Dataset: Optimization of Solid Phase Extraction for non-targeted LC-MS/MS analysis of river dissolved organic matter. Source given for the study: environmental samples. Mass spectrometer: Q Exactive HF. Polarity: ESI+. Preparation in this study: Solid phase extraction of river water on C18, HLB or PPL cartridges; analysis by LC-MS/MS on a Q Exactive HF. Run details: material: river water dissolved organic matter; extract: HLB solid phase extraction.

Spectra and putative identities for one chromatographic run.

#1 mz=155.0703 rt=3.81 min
strong (>30%): 57.0706 [C4H9+ (C4H2O3 lost)] 83.0497 [C5H7O+ (C3H4O2 lost)] 109.1015 155.0702 [C8H11O3+ (precursor)]
medium (5-30%): 55.0550 [C4H7+ (C4H4O3 lost)] 55.9351 67.0548 [C5H7+ (C3H4O3 lost)] 72.9378 81.0706 [C6H9+ (C2H2O3 lost)] 95.0495 [C6H7O+ (C2H4O2 lost)] 99.0446 [C5H7O2+ (C3H4O lost)] 111.0443 [C6H7O2+ (C2H4O lost)] 111.0807 [C7H11O+ (CO2 lost)] 113.0602 [C6H9O2+ (C2H2O lost)] 113.9639 127.0755 [C7H11O2+ (CO lost)] 131.9739 137.0962
Annotation: Composition C8H11O3+; not identified further. May be an in-source fragment. (p = 1.00)

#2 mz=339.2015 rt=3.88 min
strong (>30%): 103.0394 [C4H7O3+]
medium (5-30%): 59.0499 [C3H7O+] 74.0971 87.0447 [C4H7O2+] 89.0602 [C4H9O2+] 127.0755 [C7H11O2+] 147.0648 [C6H11O4+ (C9H20O4 lost)] 218.9539
weak (<5%): 117.0544 119.0703 [C5H11O3+]
Annotation: Ion C15H31O8+, likely [M+H]+ of C15H30O8; structure open. (p = 0.94)

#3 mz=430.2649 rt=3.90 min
strong (>30%): 89.0602 [C4H9O2+] 103.0394 [C4H7O3+]
medium (5-30%): 59.0498 [C3H7O+] 74.0970 87.0448 [C4H7O2+] 113.0599 [C6H9O2+] 133.0858 [C6H13O3+] 147.0652 [C6H11O4+]
weak (<5%): 57.0706 131.0706 [C6H11O3+] 221.7700
Annotation: Composition C18H40NO10+; not identified further. Likely class: Carboxylic acids and derivatives. (p = 1.00)

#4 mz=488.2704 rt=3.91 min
strong (>30%): 103.0393 [C4H7O3+]
medium (5-30%): 74.0968 87.0445 [C4H7O2+] 89.0602 [C4H9O2+] 113.0598 [C6H9O2+] 131.0703 [C6H11O3+] 133.0861 [C6H13O3+] 147.0649 [C6H11O4+]
weak (<5%): 59.0498 [C3H7O+] 89.0660 103.0757 [C5H11O2+] 121.0862 175.0964
Annotation: Ion C20H42NO12+, likely [M+NH4]+ of C20H38O12; structure open. Likely class: Carboxylic acids and derivatives. (p = 0.97).
Chance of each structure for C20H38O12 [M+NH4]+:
  COC(=O)CCOCCOCCOCCOCCOCCOCCOCCOCC(=O)O (25%)
  CC(=O)OCCOCCOCCOCCOCCOCCOCCOCCOCC(=O)O (17%)
  O=CCOCCOCCOCCOCCOCCOCCOCCOCCOCC(=O)O (in silico) (3%)
  something else (55%)

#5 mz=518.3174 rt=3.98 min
strong (>30%): 87.0446 [C4H7O2+] 89.0602 [C4H9O2+] 133.0858 [C6H13O3+]
medium (5-30%): 74.0968 103.0392 [C4H7O3+] 113.0602 [C6H9O2+] 303.3342
weak (<5%): 51.9235 59.0288 88.9353 243.8677 395.7038
Annotation: Ion C22H48NO12+, likely [M+NH4]+ of C22H44O12; structure open. (p = 0.94).
Chance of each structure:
  COC(=O)CCOCCOCCOCCOCCOCCOCCOCCOCCOCCO as [M+NH4]+ (10%)
  OCCOCCOCCOCCOCCOC=COCCOCCOCCOCCOCCO as [M+NH4]+ (in silico) (7%)
  NOCCOCCOCCOCCOCCOCCOCCOCCOCCOCCOCCO as [M+H]+ (3%)
  something else (80%)

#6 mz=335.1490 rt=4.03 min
strong (>30%): 89.0602 [C4H9O2+] 133.0859 [C6H13O3+]
medium (5-30%): 58.0419 73.0289 [C3H5O2+] 80.0548 102.0677 119.0854 [C9H11+] 123.0805 [C8H11O+] 135.0801 [C9H11O+] 149.0960 [C10H13O+ (C8H10O5 lost)] 159.1167 [C12H15+ (C6H8O6 lost)] 187.1119 [C13H15O+ (C5H8O5 lost)] 215.1065 [C14H15O2+ (C4H8O4 lost)] 229.1220 [C15H17O2+ (C3H6O4 lost)] 271.1331 [C17H19O3+ (CH2O2 + H2O lost)] 289.1431 [C17H21O4+ (CH2O2 lost)] 317.1368 335.1491 [C18H23O6+ (precursor)]
Annotation: Ion C18H23O6+, likely [M+H]+ of C18H22O6; structure open. (p = 0.92).
Chance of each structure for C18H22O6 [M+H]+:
  CC(O)C1OC(=O)C=C2C3(C)CCCC4(C)C(=O)OC(C43)C3OC213 (in silico) (9%)
  CCc1oc(=O)cc2c1CC1OC(=O)C3(C)C(O)C(C)OC2(C)C13 (8%)
  Tetrodecamycin, C=C1OC(=O)C2=C1OC1C(O)C3(O)CCCCC3C(C)(C2=O)C1C (3%)
  CC(O)c1oc(=O)cc2c1CC1OC(=O)C3(C)CCC(O)C2(C)C13 (3%)
  something else (77%)

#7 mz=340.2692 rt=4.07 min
strong (>30%): 59.0498 [C3H7O+] 74.0970 103.0758 [C5H11O2+]
medium (5-30%): 66.0622 85.0656 [C5H9O+] 117.0916 [C6H13O2+] 126.0912 146.1060 147.0243 161.1175 [C8H17O3+ (C8H21NO3 lost)] 196.1339 218.8941 303.3336
Annotation: Composition C16H38NO6+; not identified further. Likely class: Organooxygen compounds. (p = 0.95)

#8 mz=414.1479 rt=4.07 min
strong (>30%): 221.1072 [C15H13N2+ (C6H11NO4S lost)]
medium (5-30%): 172.0969 [C8H14NO3+] 247.1230 [C17H15N2+ (C4H9NO4S lost)] 269.0742 [C15H13N2OS+ (C6H11NO3 lost)] 366.1808 [C21H24N3O3+ (OS lost)] 414.1480 [C21H24N3O4S+ (precursor)]
Annotation: Ion C21H24N3O4S+, likely [M+H]+ of C21H23N3O4S; structure open. Likely class: Benzothiazepines. (p = 0.98).
Chance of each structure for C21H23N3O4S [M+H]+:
  O=C(O)COCCN1CCN(C2=Nc3ccccc3S(=O)c3ccccc32)CC1 (in silico) (20%)
  something else (80%)

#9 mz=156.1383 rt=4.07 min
strong (>30%): 69.0705 [C5H9+ (C4H9NO lost)]
medium (5-30%): 55.0549 [C4H7+ (C5H11NO lost)] 58.0658 [C3H8N+ (C6H10O lost)] 86.0605 [C4H8NO+ (C5H10 lost)] 111.1171 [C8H15+ (CH3NO lost)] 128.1435 [C8H18N+ (CO lost)] 156.1383 [C9H18NO+ (precursor)]
Annotation: Ion C9H18NO+, likely [M+H]+ of C9H17NO; structure open. (p = 0.93)

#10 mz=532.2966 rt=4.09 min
strong (>30%): 103.0393 [C4H7O3+]
medium (5-30%): 59.0499 [C3H7O+] 87.0446 [C4H7O2+] 89.0602 [C4H9O2+] 103.0757 [C5H11O2+] 113.0599 [C6H9O2+] 131.0704 [C6H11O3+] 133.0860 [C6H13O3+] 147.0653 [C6H11O4+]
weak (<5%): 177.1123
Annotation: Ion C22H46NO13+, likely [M+NH4]+ of C22H42O13; structure open. Likely class: Carboxylic acids and derivatives. (p = 0.98).
Chance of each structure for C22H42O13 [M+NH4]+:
  COC(=O)CCOCCOCCOCCOCCOCCOCCOCCOCCOCC(=O)O (26%)
  O=CCOCCOCCOCCOCCOCCOCCOCCOCCOCCOCC(=O)O (14%)
  CC(=O)OCCOCCOCCOCCOCCOCCOCCOCCOCCOCC(=O)O (9%)
  something else (51%)

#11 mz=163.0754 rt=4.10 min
strong (>30%): 103.0546 [C8H7+ (C2H4O2 lost)] 105.0702 [C8H9+ (C2H2O2 lost)] 135.0805 [C9H11O+ (CO lost)] 139.9821 163.0750 [C10H11O2+ (precursor)]
medium (5-30%): 55.0297 79.0548 [C6H7+ (C4H4O2 lost)] 80.9455 91.0547 [C7H7+ (C3H4O2 lost)] 98.9560 107.0856 [C8H11+ (C2O2 lost)] 116.9664 117.0700 [C9H9+ (CH2O2 lost)] 120.0571 [C8H8O+•] 121.0649 [C8H9O+ (C2H2O lost)] 131.0490 [C9H7O+ (CH4O lost)] 145.0647 [C10H9O+ (H2O lost)] 148.0518 [C9H8O2+•]
Annotation: Composition C10H11O2+; not identified further. (p = 1.00)

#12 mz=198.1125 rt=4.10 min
strong (>30%): 124.0759 [C7H10NO+ (C3H6O2 lost)] 198.1121 [C10H16NO3+ (precursor)]
medium (5-30%): 96.0812 [C6H10N+ (C4H6O3 lost)] 110.0605 [C6H8NO+ (C4H8O2 lost)] 138.0914 [C8H12NO+ (C2H4O2 lost)] 166.0863 [C9H12NO2+ (CH4O lost)]
Annotation: Ion C10H16NO3+, likely [M+H]+ of C10H15NO3; structure open. (p = 0.73)

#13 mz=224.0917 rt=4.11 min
strong (>30%): 105.0702 [C8H9+ (C3H5NO4 lost)] 135.0805 [C9H11O+ (C2H3NO3 lost)] 163.0753 [C10H11O2+ (CH3NO2 lost)]
medium (5-30%): 55.0185 [C3H3O+ (C8H11NO3 lost)] 79.0546 [C6H7+ (C5H7NO4 lost)] 91.0545 [C7H7+ (C4H7NO4 lost)] 103.0545 [C8H7+ (C3H7NO4 lost)] 107.0494 [C7H7O+ (C4H7NO3 lost)] 118.0652 [C8H8N+ (C3H6O4 lost)] 120.0570 121.0287 [C7H5O2+ (C4H9NO2 lost)] 121.0650 [C8H9O+ (C3H5NO3 lost)] 122.0362 [C7H6O2+•] 131.0496 [C9H7O+ (C2H7NO3 lost)] 132.0569 145.0650 [C10H9O+ (CH5NO3 lost)] 148.0521 [C9H8O2+•] 164.0432
Annotation: Composition C11H14NO4+; not identified further. (p = 1.00)

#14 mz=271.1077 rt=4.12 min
strong (>30%): 180.0807 [C13H10N+ (C2H5NO3 lost)] 210.0912 [C14H12NO+ (CH3NO2 lost)]
medium (5-30%): 182.0963 [C13H12N+ (C2H3NO3 lost)] 208.0761 [C14H10NO+ (CH5NO2 lost)] 254.0811 [C15H12NO3+ (NH3 lost)]
Annotation: Level 2: 10,11-Dihydro-10,11-dihydroxycarbamazepine | C15H14N2O3 | [M+H]+ | NC(=O)N1c2ccccc2C(O)C(O)c2ccccc21

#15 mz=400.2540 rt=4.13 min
strong (>30%): 103.0393 [C4H7O3+] 127.0754 [C7H11O2+]
medium (5-30%): 59.0498 [C3H7O+] 74.0971 87.0445 [C4H7O2+] 89.0601 [C4H9O2+] 117.0548 [C5H9O3+] 163.0964 [C7H15O4+]
weak (<5%): 57.0341 [C3H5O+] 83.0498 101.0599 131.0704 [C6H11O3+] 133.0859 [C6H13O3+] 147.0653 191.0914 221.7633
Annotation: Ion C17H38NO9+, likely [M+NH4]+ of C17H34O9; structure open. Likely class: Carboxylic acids and derivatives. (p = 0.97)

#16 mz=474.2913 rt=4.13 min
strong (>30%): 74.0970 87.0446 [C4H7O2+] 89.0602 [C4H9O2+] 103.0393 [C4H7O3+] 113.0598 [C6H9O2+] 133.0862 [C6H13O3+]
medium (5-30%): 59.0497 [C3H7O+] 177.1117 [C8H17O4+] 185.9415 397.0399 452.3392
Annotation: Composition C20H44NO11+; not identified further. (p = 0.96)

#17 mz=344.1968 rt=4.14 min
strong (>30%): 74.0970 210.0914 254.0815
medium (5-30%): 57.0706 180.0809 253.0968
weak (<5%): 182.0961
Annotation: No confident match or formula.

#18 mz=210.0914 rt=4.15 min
strong (>30%): 182.0965 [C13H12N+ (CO lost)] 210.0913 [C14H12NO+ (precursor)]
medium (5-30%): 124.0760 180.0809 [C13H10N+ (CH2O lost)] 181.0885 [C13H11N+•]
weak (<5%): 61.8937 66.9273 151.0502 154.0582 164.1064 165.1030 192.1037
Annotation: Composition C14H12NO+; not identified further. May be an in-source fragment. (p = 0.99)

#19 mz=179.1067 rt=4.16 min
strong (>30%): 107.0860 [C8H11+ (C3H4O2 lost)] 133.1013 [C10H13+ (CH2O2 lost)] 161.0958 [C11H13O+ (H2O lost)] 179.1059 [C11H15O2+ (precursor)]
medium (5-30%): 91.0547 [C7H7+ (C4H8O2 lost)] 93.0703 [C7H9+ (C4H6O2 lost)] 95.0495 [C6H7O+ (C5H8O lost)] 105.0702 [C8H9+ (C3H6O2 lost)] 109.0653 [C7H9O+ (C4H6O lost)] 119.0494 [C8H7O+ (C3H8O lost)] 119.0861 [C9H11+ (C2H4O2 lost)] 121.0646 [C8H9O+ (C3H6O lost)] 122.0362 [C7H6O2+•] 133.0647 [C9H9O+ (C2H6O lost)] 137.0596 [C8H9O2+ (C3H6 lost)] 137.0958 [C9H13O+ (C2H2O lost)] 151.1118 [C10H15O+ (CO lost)] 161.0596
Annotation: Composition C11H15O2+; not identified further. (p = 1.00)

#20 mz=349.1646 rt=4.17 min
strong (>30%): 89.0602 [C4H9O2+] 133.0861 [C6H13O3+]
medium (5-30%): 58.0420 73.0290 [C3H5O2+] 80.0550 87.0444 [C4H7O2+] 102.0680 119.0857 [C9H11+] 124.0805 135.0805 [C9H11O+] 157.1010 [C12H13+ (C7H12O6 lost)] 173.0963 [C12H13O+ (C7H12O5 lost)] 177.0912 [C11H13O2+ (C8H12O4 lost)] 187.1115 [C13H15O+ (C6H10O5 lost)] 215.1067 [C14H15O2+ (C5H10O4 lost)] 243.1380 [C16H19O2+ (C3H6O4 lost)] 285.1477 331.1518
Annotation: Ion C19H25O6+, likely [M+H]+ of C19H24O6; structure open. (p = 0.96)

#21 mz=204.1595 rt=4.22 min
strong (>30%): 102.0917 [C5H12NO+ (C5H10O2 lost)] 144.1019 [C7H14NO2+ (C3H8O lost)] 148.0968 [C6H14NO3+ (C4H8 lost)] 204.1594 [C10H22NO3+ (precursor)]
medium (5-30%): 57.0706 [C4H9+ (C6H13NO3 lost)] 60.0451 [C2H6NO+ (C8H16O2 lost)] 84.0813 [C5H10N+ (C5H12O3 lost)] 88.0398 [C3H6NO2+ (C7H16O lost)] 102.0554 [C4H8NO2+ (C6H14O lost)] 142.1591 [C9H20N+ (CH2O3 lost)]
weak (<5%): 72.0814 [C4H10N+ (C6H12O3 lost)] 74.0607 86.0969 [C5H12N+ (C5H10O3 lost)] 100.1125 130.0863 [C6H12NO2+ (C4H10O lost)] 186.1489 [C10H20NO2+ (H2O lost)]
Annotation: Composition C10H22NO3+; not identified further. Likely class: Carboxylic acids and derivatives. (p = 1.00)

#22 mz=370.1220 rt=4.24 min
strong (>30%): 221.1073 [C15H13N2+ (C4H7NO3S lost)] 322.1549 [C19H20N3O2+ (OS lost)]
medium (5-30%): 84.0813 [C5H10N+] 247.1227 [C17H15N2+ (C2H5NO3S lost)] 370.1215 [C19H20N3O3S+ (precursor)]
weak (<5%): 74.0970 [C4H12N+] 269.0736 324.1175 [C18H18N3OS+ (CH2O2 lost)]
Annotation: Ion C19H20N3O3S+, likely [M+H]+ of C19H19N3O3S; structure open. Likely class: Benzothiazepines. (p = 0.97).
Chance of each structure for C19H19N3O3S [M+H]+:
  O=C(O)CN1CCN(C2=Nc3ccccc3S(=O)c3ccccc32)CC1 (in silico) (22%)
  something else (78%)

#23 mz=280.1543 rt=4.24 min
strong (>30%): 117.0701 [C9H9+ (C6H13NO4 lost)] 206.1175 [C12H16NO2+ (C3H6O2 lost)]
medium (5-30%): 56.0503 [C3H6N+] 91.0547 [C7H7+ (C8H15NO4 lost)] 130.0863 [C6H12NO2+ (C9H10O2 lost)] 134.0965 160.1121 [C11H14N+ (C4H8O4 lost)] 234.1487 [C14H20NO2+ (CH2O2 lost)] 280.1579 [C15H22NO4+ (precursor)]
weak (<5%): 219.9970
Annotation: Level 3: related to the [M+H]+ ion of a known compound, O=C(O)C(CO)NCCCc1ccccc1, with +C3H4O (+56.0262 Da). (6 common, 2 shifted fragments) Ion C15H22NO4+, neutral C15H21NO4. The formula is firmer than the structure.

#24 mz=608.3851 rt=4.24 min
strong (>30%): 89.0602 [C4H9O2+] 133.0863 [C6H13O3+]
medium (5-30%): 74.0971 87.0444 [C4H7O2+] 219.1307 219.1556 473.8137
weak (<5%): 55.0592 73.0653 [C4H9O+] 177.1134 203.9105
Annotation: Composition C26H58NO14+; not identified further. Likely class: Organooxygen compounds. (p = 0.99)

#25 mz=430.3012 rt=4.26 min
strong (>30%): 74.0970 89.0602 [C4H9O2+] 133.0861 [C6H13O3+]
medium (5-30%): 87.0447 [C4H7O2+] 177.1122 [C8H17O4+] 220.9099
weak (<5%): 59.0499 [C3H7O+] 101.9642 186.1668 207.9933 233.9434 303.3307 317.6622
Annotation: Composition C19H44NO9+; not identified further. (p = 0.99)

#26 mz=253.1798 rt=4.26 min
strong (>30%): 111.0806 [C7H11O+ (C8H14O2 lost)] 177.1275 [C12H17O+ (C3H8O2 lost)] 235.1692 [C15H23O2+ (H2O lost)] 239.1025
medium (5-30%): 69.0703 [C5H9+ (C10H16O3 lost)] 81.0703 [C6H9+ (C9H16O3 lost)] 93.0702 [C7H9+ (C8H16O3 lost)] 107.0854 [C8H11+ (C7H14O3 lost)] 119.0856 [C9H11+ (C6H14O3 lost)] 121.1010 [C9H13+ (C6H12O3 lost)] 123.0804 [C8H11O+ (C7H14O2 lost)] 133.1009 [C10H13+ (C5H12O3 lost)] 135.0803 [C9H11O+ (C6H14O2 lost)] 147.1167 [C11H15+ (C4H10O3 lost)] 165.0906 [C10H13O2+ (C5H12O lost)] 189.1267 [C13H17O+ (C2H8O2 lost)] 211.1085 217.1581 [C15H21O+ (2 H2O lost)]
Annotation: Ion C15H25O3+, likely [M+H]+ of C15H24O3; structure open. (p = 0.96)

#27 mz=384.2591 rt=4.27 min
strong (>30%): 74.0971 85.0654 [C5H9O+] 87.0446 [C4H7O2+] 89.0602 [C4H9O2+] 133.0860 [C6H13O3+]
medium (5-30%): 59.0499 [C3H7O+] 117.0912 [C6H13O2+] 129.0909 [C7H13O2+] 173.1178 [C9H17O3+] 177.1120 [C8H17O4+] 217.2115
weak (<5%): 55.0549 [C4H7+] 57.0706 67.0548 [C5H7+] 73.0653 [C4H9O+] 303.1240 303.3421 349.1671
Annotation: Composition C17H38NO8+; not identified further. Likely class: Organooxygen compounds. (p = 1.00)

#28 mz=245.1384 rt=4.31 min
strong (>30%): 55.0549 [C4H7+ (C8H14O5 lost)] 83.0861 [C6H11+ (C6H10O5 lost)] 97.1016 [C7H13+ (C5H8O5 lost)] 125.0963 [C8H13O+ (C4H8O4 lost)] 189.1119 [C9H17O4+ (C3H4O lost)]
medium (5-30%): 57.0342 [C3H5O+ (C9H16O4 lost)] 67.0549 [C5H7+ (C7H14O5 lost)] 69.0339 [C4H5O+ (C8H16O4 lost)] 69.0704 [C5H9+ (C7H12O5 lost)] 79.0548 [C6H7+ (C6H14O5 lost)] 81.0704 [C6H9+ (C6H12O5 lost)] 93.0701 [C7H9+ (C5H12O5 lost)] 107.0860 [C8H11+ (C4H10O5 lost)] 135.0802 [C9H11O+ (C3H10O4 lost)] 157.1012 171.1009 [C9H15O3+ (C3H6O2 lost)] 199.1119 245.1373 [C12H21O5+ (precursor)]
Annotation: Composition C12H21O5+; not identified further. (p = 1.00)

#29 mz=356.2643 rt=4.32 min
strong (>30%): 59.0498 [C3H7O+] 89.0602 [C4H9O2+]
medium (5-30%): 74.0971 87.0444 [C4H7O2+] 103.0759 [C5H11O2+] 147.1015 [C7H15O3+]
weak (<5%): 57.0343 107.0707 117.0909 163.1482 [C12H19+ (C4H19NO7 lost)] 205.1432 220.1525
Annotation: Ion C16H38NO7+, likely [M+NH4]+ of C16H34O7; structure open. Likely class: Organooxygen compounds. (p = 0.98).
Chance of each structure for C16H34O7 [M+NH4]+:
  CC(O)COC(C)COC(C)COC(C)COCCOCCO (35%)
  CC(CO)OCC(C)OCC(C)OCC(C)OCCOCCO (in silico) (13%)
  CC(COCCO)OCC(C)OCC(C)OCC(C)OCCO (4%)
  something else (48%)
